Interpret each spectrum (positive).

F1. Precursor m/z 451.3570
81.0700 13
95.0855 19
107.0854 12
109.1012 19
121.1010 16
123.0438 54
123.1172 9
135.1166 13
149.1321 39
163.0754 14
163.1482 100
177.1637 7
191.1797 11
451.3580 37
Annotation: Composition C31H47O2+; not identified further. Class: Prenol lipids. It comes off at 0.1 min.
Chance of each structure: 5% CC(C)=CCCC(C)=CCCC(C)=CCCC(C)=CCCC(C)(O)CCc1cccc(O)c1O as [M+H-H2O]+; 5% coscinoquinol, (rel)-, CC(=CCc1cc(O)ccc1O)CCCC(C)=CCC1C(C)=CCC2C(C)(C)CCCC12C as [M+H]+; 5% CC(=CCc1cc(O)ccc1O)CCCC(C)C(O)CC1C(C)=CCC2C(C)(C)CCCC12C as [M+H-H2O]+; 4% CC(C)=CCCC(C)=CCCC(C)=CCCC(C)=CCCC1(C)CCc2cc(O)ccc2O1 as [M+H]+; 81% none of these
Peak assignments: 451.3580: precursor; 191.1797: C14H23+; 177.1637: C13H21+; 163.1482: C12H19+; 163.0754: C10H11O2+; 149.1321: C11H17+; 135.1166: C10H15+; 123.1172: C9H15+; 123.0438: C7H7O2+; 109.1012: C8H13+; 107.0854: C8H11+; 95.0855: C7H11+; 81.0700: C6H9+

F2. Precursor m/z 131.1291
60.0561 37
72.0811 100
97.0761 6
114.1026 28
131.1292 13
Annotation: Agmatine, N=C(N)NCCCCN; C5H14N4, [M+H]+. No standard was run. Class: Organonitrogen compounds. It comes off at 0.3 min.
Chance of each structure for C5H14N4 [M+H]+: 95% Agmatine, N=C(N)NCCCCN; 5% none of these
Peak assignments: 131.1292: precursor; 114.1026: C5H12N3+ (NH3 lost); 72.0811: C4H10N+ from *CCCCN

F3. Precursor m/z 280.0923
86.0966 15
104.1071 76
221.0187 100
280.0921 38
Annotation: Glycero-3-phosphocholine, C[N+](C)(C)CCOP(=O)([O-])OCC(O)CO; C8H20NO6P, [M+Na]+. No standard was run. Class: Glycerophospholipids. It comes off at 0.3 min.
Chance of each structure for C8H20NO6P [M+Na]+: 98% Glycero-3-phosphocholine, C[N+](C)(C)CCOP(=O)([O-])OCC(O)CO; 2% none of these
Peak assignments: 280.0921: precursor; 221.0187: C5H11NaO6P+ from *CCOP(=O)([O-])OCC(O)CO; 104.1071: C5H14NO+ choline; 86.0966: C5H12N+

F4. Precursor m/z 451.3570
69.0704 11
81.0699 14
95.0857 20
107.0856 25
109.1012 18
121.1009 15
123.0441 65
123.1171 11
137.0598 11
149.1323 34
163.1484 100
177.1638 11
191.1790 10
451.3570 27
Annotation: Composition C31H47O2+; not identified further. Class: Prenol lipids. It comes off at 0.5 min.
Chance of each structure: 5% CC(C)=CCCC(C)=CCCC(C)=CCCC(C)=CCCC(C)(O)CCc1cccc(O)c1O as [M+H-H2O]+; 5% coscinoquinol, (rel)-, CC(=CCc1cc(O)ccc1O)CCCC(C)=CCC1C(C)=CCC2C(C)(C)CCCC12C as [M+H]+; 5% CC(=CCc1cc(O)ccc1O)CCCC(C)C(O)CC1C(C)=CCC2C(C)(C)CCCC12C as [M+H-H2O]+; 4% CC(C)=CCCC(C)=CCCC(C)=CCCC(C)=CCCC1(C)CCc2cc(O)ccc2O1 as [M+H]+; 81% none of these
Peak assignments: 451.3570: precursor; 191.1790: C14H23+; 177.1638: C13H21+; 163.1484: C12H19+; 149.1323: C11H17+; 137.0598: C8H9O2+; 123.1171: C9H15+; 123.0441: C7H7O2+; 109.1012: C8H13+; 107.0856: C8H11+; 95.0857: C7H11+; 81.0699: C6H9+; 69.0704: C5H9+

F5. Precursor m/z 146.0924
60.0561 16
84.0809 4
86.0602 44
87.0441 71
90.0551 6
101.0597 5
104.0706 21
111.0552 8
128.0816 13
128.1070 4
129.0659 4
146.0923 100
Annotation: [M+H]+, C5H11N3O2, NC(N)=NCCCC(=O)O, 4-guanidinobutanoic acid [level 2]. Class: Carboxylic acids and derivatives. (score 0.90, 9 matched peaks). It comes off at 0.5 min.
Peak assignments: 146.0923: precursor; 129.0659: C5H9N2O2+ (NH3 lost); 128.0816: C5H10N3O+ (H2O lost); 111.0552: C5H7N2O+ (H2O + NH3 lost); 104.0706: C4H10NO2+ (CH2N2 lost); 87.0441: C4H7O2+ from *CCCC(=O)O; 86.0602: C4H8NO+ (CH4N2O lost)

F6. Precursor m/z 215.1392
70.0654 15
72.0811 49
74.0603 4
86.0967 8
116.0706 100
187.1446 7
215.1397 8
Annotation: Putatively Valylproline (C10H18N2O3, [M+H]+): CC(C)C(N)C(=O)N1CCCC1C(=O)O. (Organic acids and derivatives > Carboxylic acids and derivatives). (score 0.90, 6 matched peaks). It comes off at 0.5 min.
Peak assignments: 215.1397: precursor; 116.0706: C5H10NO2+ from *N1CCCC1C(=O)O; 86.0967: C5H12N+; 74.0603: C3H8NO+; 72.0811: C4H10N+ valine immonium; 70.0654: C4H8N+ pyrrolinium (proline/pyrrolidine immonium)

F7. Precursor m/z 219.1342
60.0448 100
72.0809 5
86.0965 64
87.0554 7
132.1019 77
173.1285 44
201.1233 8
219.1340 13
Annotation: Putatively Serylleucine (C9H18N2O4, [M+H]+): CC(C)CC(NC(=O)C(N)CO)C(=O)O Regioisomers cannot be ruled out by MS2. Class: Organic acids and derivatives > Carboxylic acids and derivatives. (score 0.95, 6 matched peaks). It comes off at 0.6 min.
Peak assignments: 219.1340: precursor; 201.1233: C9H17N2O3+ (H2O lost); 173.1285: C8H17N2O2+ (CH2O2 lost); 132.1019: C6H14NO2+ (C3H5NO2 lost); 87.0554: C3H7N2O+; 86.0965: C5H12N+; 72.0809: C4H10N+; 60.0448: C2H6NO+

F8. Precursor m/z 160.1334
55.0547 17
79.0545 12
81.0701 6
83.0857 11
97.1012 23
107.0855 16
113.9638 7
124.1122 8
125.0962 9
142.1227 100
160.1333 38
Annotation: Composition C8H18NO2+; not identified further. Class: Carboxylic acids and derivatives. It comes off at 0.6 min.
Peak assignments: 160.1333: precursor; 142.1227: C8H16NO+ (H2O lost); 125.0962: C8H13O+ (H2O + NH3 lost); 124.1122: C8H14N+ (2 H2O lost); 107.0855: C8H11+ (2 H2O + NH3 lost); 97.1012: C7H13+ (CH5NO2 lost); 83.0857: C6H11+ (C2H7NO2 lost); 81.0701: C6H9+ (C2H9NO2 lost); 79.0545: C6H7+ (C2H11NO2 lost); 55.0547: C4H7+

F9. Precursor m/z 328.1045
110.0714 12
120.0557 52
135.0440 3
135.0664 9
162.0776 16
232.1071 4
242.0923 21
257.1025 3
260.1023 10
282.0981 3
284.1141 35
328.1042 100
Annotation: Likely formula C15H13N5O4 ([M+H]+, ion C15H14N5O4+). It comes off at 1.0 min.
Peak assignments: 328.1042: precursor; 284.1141: C14H14N5O2+ (CO2 lost); 282.0981: C14H12N5O2+ (CH2O2 lost); 260.1023: C13H14N3O3+ (C2N2O lost); 257.1025: C13H13N4O2+ (C2HNO2 lost); 242.0923: C13H12N3O2+ (C2H2N2O2 lost); 162.0776: C7H8N5+; 135.0664: C6H7N4+; 135.0440: C8H7O2+; 120.0557: C6H6N3+; 110.0714: C5H8N3+

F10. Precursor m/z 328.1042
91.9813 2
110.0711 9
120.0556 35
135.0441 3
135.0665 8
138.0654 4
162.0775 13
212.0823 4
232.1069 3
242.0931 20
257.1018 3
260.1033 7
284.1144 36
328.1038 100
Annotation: Likely formula C15H13N5O4 ([M+H]+, ion C15H14N5O4+). It comes off at 1.4 min.
Peak assignments: 328.1038: precursor; 284.1144: C14H14N5O2+ (CO2 lost); 260.1033: C13H14N3O3+ (C2N2O lost); 242.0931: C13H12N3O2+ (C2H2N2O2 lost); 212.0823: C12H10N3O+; 162.0775: C7H8N5+; 138.0654: C6H8N3O+; 135.0665: C6H7N4+; 135.0441: C8H7O2+; 120.0556: C6H6N3+; 110.0711: C5H8N3+

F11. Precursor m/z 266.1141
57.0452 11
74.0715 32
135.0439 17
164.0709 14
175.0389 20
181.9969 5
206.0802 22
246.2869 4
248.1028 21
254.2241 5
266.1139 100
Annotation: Likely formula C12H15N3O4 ([M+H]+, ion C12H16N3O4+). It comes off at 1.9 min.
Peak assignments: 266.1139: precursor; 248.1028: C12H14N3O3+ (H2O lost); 175.0389: C10H7O3+ (C2H9N3O lost); 164.0709: C9H10NO2+; 135.0439: C8H7O2+; 57.0452: C2H5N2+

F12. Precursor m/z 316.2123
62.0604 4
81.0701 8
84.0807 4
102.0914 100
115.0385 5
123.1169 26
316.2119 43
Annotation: Likely formula C16H29NO5 ([M+H]+, ion C16H30NO5+). Class: Fatty Acyls. It comes off at 2.0 min.
Chance of each structure for C16H29NO5 [M+H]+: 11% COC(=O)CCC(=O)OCCN1C(C)(C)CC(O)CC1(C)C; 3% CC1(C)CC(OC(=O)CCCC(=O)O)CC(C)(C)N1CCO (in silico); 3% COC(=O)CCC(=O)OC1CC(C)(C)N(CCO)C(C)(C)C1 (in silico); 83% none of these
Peak assignments: 316.2119: precursor; 123.1169: C9H15+; 115.0385: C5H7O3+; 102.0914: C5H12NO+; 84.0807: C5H10N+; 81.0701: C6H9+; 62.0604: C2H8NO+

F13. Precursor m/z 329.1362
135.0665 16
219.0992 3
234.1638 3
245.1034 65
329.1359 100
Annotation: Not annotated. It comes off at 2.2 min.

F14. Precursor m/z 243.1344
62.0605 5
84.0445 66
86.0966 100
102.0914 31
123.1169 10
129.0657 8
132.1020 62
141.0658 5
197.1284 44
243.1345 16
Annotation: Composition C11H19N2O4+; not identified further. Class: Carboxylic acids and derivatives. It comes off at 2.3 min.
Chance of each structure: 22% Pyroglutamylleucine, CC(C)CC(NC(=O)C1CCC(=O)N1)C(=O)O as [M+H]+; 11% CC(C)CC1NC(=O)C(CCC(=O)O)NC1=O as [M+H]+; 6% Glu-Leu, CC(C)CC(NC(=O)C(N)CCC(=O)O)C(=O)O as [M+H-H2O]+; 4% PyroglutamylIsoleucine, CCC(C)C(NC(=O)C1CCC(=O)N1)C(=O)O as [M+H]+; 57% none of these
Peak assignments: 243.1345: precursor; 197.1284: C10H17N2O2+ (CH2O2 lost); 141.0658: C6H9N2O2+; 132.1020: C6H14NO2+; 129.0657: C5H9N2O2+; 123.1169: C9H15+; 102.0914: C5H12NO+; 86.0966: C5H12N+; 84.0445: C4H6NO+; 62.0605: C2H8NO+

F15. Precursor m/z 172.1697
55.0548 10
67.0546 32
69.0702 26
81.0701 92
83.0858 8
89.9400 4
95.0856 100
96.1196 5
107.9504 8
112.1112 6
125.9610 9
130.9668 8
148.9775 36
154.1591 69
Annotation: Likely formula C10H21NO ([M+H]+, ion C10H22NO+). It comes off at 2.3 min.
Peak assignments: 154.1591: C10H20N+ (H2O lost); 112.1112: C7H14N+ (C3H8O lost); 95.0856: C7H11+ (C3H11NO lost); 83.0858: C6H11+ (C4H11NO lost); 81.0701: C6H9+ (C4H13NO lost); 69.0702: C5H9+; 67.0546: C5H7+; 55.0548: C4H7+

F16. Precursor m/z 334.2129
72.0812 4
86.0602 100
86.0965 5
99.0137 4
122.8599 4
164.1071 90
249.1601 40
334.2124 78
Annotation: Likely formula C18H27N3O3 ([M+H]+, ion C18H28N3O3+). It comes off at 2.5 min.
Peak assignments: 334.2124: precursor; 249.1601: C14H21N2O2+ (C4H7NO lost); 164.1071: C10H14NO+; 86.0965: C5H12N+; 86.0602: C4H8NO+; 72.0812: C4H10N+

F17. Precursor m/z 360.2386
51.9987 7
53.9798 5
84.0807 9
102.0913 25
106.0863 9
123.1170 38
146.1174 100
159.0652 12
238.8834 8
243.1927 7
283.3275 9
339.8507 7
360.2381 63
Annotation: Likely formula C18H33NO6 ([M+H]+, ion C18H34NO6+). It comes off at 2.5 min.
Chance of each structure for C18H33NO6 [M+H]+: 4% COC(=O)CCC(=O)OC1CC(C)(C)N(OCC(C)(C)O)C(C)(C)C1; 3% CC(C)(O)CON1C(C)(C)CC(OC(=O)CCCC(=O)O)CC1(C)C; 3% CC1(C)CC(O)CC(C)(C)N1CCOCCOC(=O)CCCC(=O)O (in silico); 90% none of these
Peak assignments: 360.2381: precursor; 159.0652: C7H11O4+; 146.1174: C7H16NO2+; 123.1170: C9H15+; 106.0863: C4H12NO2+; 102.0913: C5H12NO+; 84.0807: C5H10N+

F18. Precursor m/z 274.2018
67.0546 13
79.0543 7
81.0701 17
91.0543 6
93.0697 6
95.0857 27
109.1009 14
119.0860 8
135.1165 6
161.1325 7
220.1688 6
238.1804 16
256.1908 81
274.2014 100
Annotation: Likely formula C14H27NO4 ([M+H]+, ion C14H28NO4+). It comes off at 2.6 min.
Peak assignments: 274.2014: precursor; 256.1908: C14H26NO3+ (H2O lost); 238.1804: C14H24NO2+ (2 H2O lost); 220.1688: C14H22NO+ (3 H2O lost); 161.1325: C12H17+; 135.1165: C10H15+; 119.0860: C9H11+; 109.1009: C8H13+; 95.0857: C7H11+; 93.0697: C7H9+; 91.0543: C7H7+; 81.0701: C6H9+; 79.0543: C6H7+; 67.0546: C5H7+

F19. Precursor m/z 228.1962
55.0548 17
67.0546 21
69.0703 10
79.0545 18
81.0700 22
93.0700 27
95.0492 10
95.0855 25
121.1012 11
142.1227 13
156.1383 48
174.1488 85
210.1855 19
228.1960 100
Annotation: Composition C13H26NO2+; not identified further. It comes off at 2.6 min.
Peak assignments: 228.1960: precursor; 210.1855: C13H24NO+ (H2O lost); 174.1488: C9H20NO2+ (C4H6 lost); 156.1383: C9H18NO+ (C4H8O lost); 142.1227: C8H16NO+ (C5H10O lost); 95.0855: C7H11+; 95.0492: C6H7O+; 93.0700: C7H9+; 81.0700: C6H9+; 79.0545: C6H7+; 69.0703: C5H9+; 67.0546: C5H7+; 55.0548: C4H7+

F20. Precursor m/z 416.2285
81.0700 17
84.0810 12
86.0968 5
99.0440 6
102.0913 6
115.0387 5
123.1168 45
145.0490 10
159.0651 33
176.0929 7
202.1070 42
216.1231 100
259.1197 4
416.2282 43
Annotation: Likely formula C20H33NO8 ([M+H]+, ion C20H34NO8+). It comes off at 2.7 min.
Peak assignments: 416.2282: precursor; 216.1231: C10H18NO4+; 202.1070: C9H16NO4+; 159.0651: C7H11O4+; 145.0490: C6H9O4+; 123.1168: C9H15+; 115.0387: C5H7O3+; 102.0913: C5H12NO+; 99.0440: C5H7O2+; 86.0968: C5H12N+; 84.0810: C5H10N+; 81.0700: C6H9+

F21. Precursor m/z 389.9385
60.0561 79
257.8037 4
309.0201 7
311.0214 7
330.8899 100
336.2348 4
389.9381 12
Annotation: No annotation. It comes off at 2.7 min.

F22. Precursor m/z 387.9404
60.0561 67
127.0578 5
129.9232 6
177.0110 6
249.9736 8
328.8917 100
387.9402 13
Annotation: Likely formula C11H11Br2N5O ([M+H]+, ion C11H12Br2N5O+). Class: Carboxylic acids and derivatives. It comes off at 2.7 min.
Chance of each structure for C11H11Br2N5O [M+H]+: 17% cylindradine A, NC1=NC2c3[nH]c(Br)c(Br)c3C(=O)N3CCCC23N1; 13% Dibromoisophakellin, N=C1NC2c3c([nH]c(Br)c3Br)C(=O)N3CCCC23N1; 6% Dibromophakellin - CASMI2016 Category 1 - Challenge 6, NC1=NC2n3c(cc(Br)c3Br)C(=O)N3CCCC23N1; 64% none of these
Peak assignments: 387.9402: precursor; 328.8917: C10H7Br2N2O+ (CH5N3 lost)

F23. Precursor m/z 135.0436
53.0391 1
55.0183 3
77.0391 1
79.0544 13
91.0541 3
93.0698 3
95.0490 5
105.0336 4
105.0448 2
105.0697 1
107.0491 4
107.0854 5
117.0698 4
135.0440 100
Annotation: Composition C8H7O2+; not identified further. It comes off at 2.7 min.
Peak assignments: 135.0440: precursor; 107.0491: C7H7O+ (CO lost); 105.0336: C7H5O+ (CH2O lost); 91.0541: C7H7+ (CO2 lost); 79.0544: C6H7+ (C2O2 lost); 77.0391: C6H5+ (C2H2O2 lost); 55.0183: C3H3O+ (C5H4O lost); 53.0391: C4H5+ (C4H2O2 lost)

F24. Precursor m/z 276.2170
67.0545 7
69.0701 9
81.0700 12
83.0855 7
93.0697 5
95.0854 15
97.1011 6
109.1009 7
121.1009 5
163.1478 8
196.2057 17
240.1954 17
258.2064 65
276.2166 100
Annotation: Likely formula C14H29NO4 ([M+H]+, ion C14H30NO4+). It comes off at 2.8 min.
Peak assignments: 276.2166: precursor; 258.2064: C14H28NO3+ (H2O lost); 240.1954: C14H26NO2+ (2 H2O lost); 196.2057: C13H26N+ (CH4O4 lost); 163.1478: C12H19+; 109.1009: C8H13+; 97.1011: C7H13+; 95.0854: C7H11+; 93.0697: C7H9+; 83.0855: C6H11+; 81.0700: C6H9+; 69.0701: C5H9+; 67.0545: C5H7+

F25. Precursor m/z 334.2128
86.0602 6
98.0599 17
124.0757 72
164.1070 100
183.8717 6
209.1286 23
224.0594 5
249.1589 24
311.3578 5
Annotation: Likely formula C18H27N3O3 ([M+H]+, ion C18H28N3O3+). It comes off at 2.9 min.
Chance of each structure for C18H27N3O3 [M+H]+: 7% O=C1CCCN1C=CCC(CCN1CCCC1=O)N1CCCC1=O (in silico); 3% O=C1CCCN1C1CC(N2CCCC2=O)CC(N2CCCC2=O)C1 (in silico); 90% none of these
Peak assignments: 249.1589: C14H21N2O2+ (C4H7NO lost); 209.1286: C11H17N2O2+; 164.1070: C10H14NO+; 124.0757: C7H10NO+; 98.0599: C5H8NO+; 86.0602: C4H8NO+

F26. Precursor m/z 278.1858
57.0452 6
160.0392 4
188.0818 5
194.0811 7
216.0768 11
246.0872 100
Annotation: Not annotated. It comes off at 2.9 min.

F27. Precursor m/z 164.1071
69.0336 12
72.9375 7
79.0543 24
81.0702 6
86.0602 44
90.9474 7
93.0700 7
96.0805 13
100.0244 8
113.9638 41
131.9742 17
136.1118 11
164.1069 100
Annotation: Composition C10H14NO+; not identified further. It comes off at 3.0 min.
Peak assignments: 164.1069: precursor; 136.1118: C9H14N+ (CO lost); 96.0805: C6H10N+ (C4H4O lost); 93.0700: C7H9+ (C3H5NO lost); 86.0602: C4H8NO+ (C6H6 lost); 81.0702: C6H9+ (C4H5NO lost); 79.0543: C6H7+ (C4H7NO lost); 69.0336: C4H5O+ (C6H9N lost)

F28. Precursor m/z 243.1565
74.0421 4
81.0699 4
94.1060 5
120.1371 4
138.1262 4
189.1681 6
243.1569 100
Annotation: Not annotated. It comes off at 3.0 min.

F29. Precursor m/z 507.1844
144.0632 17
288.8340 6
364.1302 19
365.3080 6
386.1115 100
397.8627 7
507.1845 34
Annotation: Unknown. It comes off at 3.1 min.

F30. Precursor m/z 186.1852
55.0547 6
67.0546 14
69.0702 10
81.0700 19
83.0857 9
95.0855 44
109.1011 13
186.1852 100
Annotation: Composition C11H24NO+; not identified further. It comes off at 3.3 min.
Peak assignments: 186.1852: precursor; 109.1011: C8H13+ (C3H11NO lost); 95.0855: C7H11+ (C4H13NO lost); 83.0857: C6H11+; 81.0700: C6H9+; 69.0702: C5H9+; 67.0546: C5H7+; 55.0547: C4H7+

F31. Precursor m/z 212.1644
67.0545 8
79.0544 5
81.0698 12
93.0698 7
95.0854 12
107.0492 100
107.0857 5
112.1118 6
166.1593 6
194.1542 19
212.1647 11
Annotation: Composition C12H22NO2+; not identified further. It comes off at 3.3 min.
Peak assignments: 212.1647: precursor; 194.1542: C12H20NO+ (H2O lost); 166.1593: C11H20N+ (CH2O2 lost); 112.1118: C7H14N+; 107.0857: C8H11+; 107.0492: C7H7O+; 95.0854: C7H11+; 93.0698: C7H9+; 81.0698: C6H9+; 79.0544: C6H7+; 67.0545: C5H7+

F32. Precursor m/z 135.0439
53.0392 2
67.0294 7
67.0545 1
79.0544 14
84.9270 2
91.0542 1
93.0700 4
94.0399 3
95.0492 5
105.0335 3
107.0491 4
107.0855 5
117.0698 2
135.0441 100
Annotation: Composition C8H7O2+; not identified further. It comes off at 3.3 min.
Chance of each structure for C8H8O3 [M+H-H2O]+: 11% Piperonyl alcohol, OCc1ccc2c(c1)OCO2; 89% none of these
Peak assignments: 135.0441: precursor; 107.0491: C7H7O+ (CO lost); 105.0335: C7H5O+ (CH2O lost); 91.0542: C7H7+ (CO2 lost); 79.0544: C6H7+ (C2O2 lost); 53.0392: C4H5+ (C4H2O2 lost)

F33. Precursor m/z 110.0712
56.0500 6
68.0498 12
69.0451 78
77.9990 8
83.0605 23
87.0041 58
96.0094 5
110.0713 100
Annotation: Composition C5H8N3+; not identified further. It comes off at 3.3 min.
Peak assignments: 110.0713: precursor; 83.0605: C4H7N2+ (HCN lost); 69.0451: C3H5N2+ (C2H3N lost); 68.0498: C4H6N+ (CH2N2 lost); 56.0500: C3H6N+ (C2H2N2 lost)

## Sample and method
Source given for the study: environmental samples
Instrument: Q Exactive
Study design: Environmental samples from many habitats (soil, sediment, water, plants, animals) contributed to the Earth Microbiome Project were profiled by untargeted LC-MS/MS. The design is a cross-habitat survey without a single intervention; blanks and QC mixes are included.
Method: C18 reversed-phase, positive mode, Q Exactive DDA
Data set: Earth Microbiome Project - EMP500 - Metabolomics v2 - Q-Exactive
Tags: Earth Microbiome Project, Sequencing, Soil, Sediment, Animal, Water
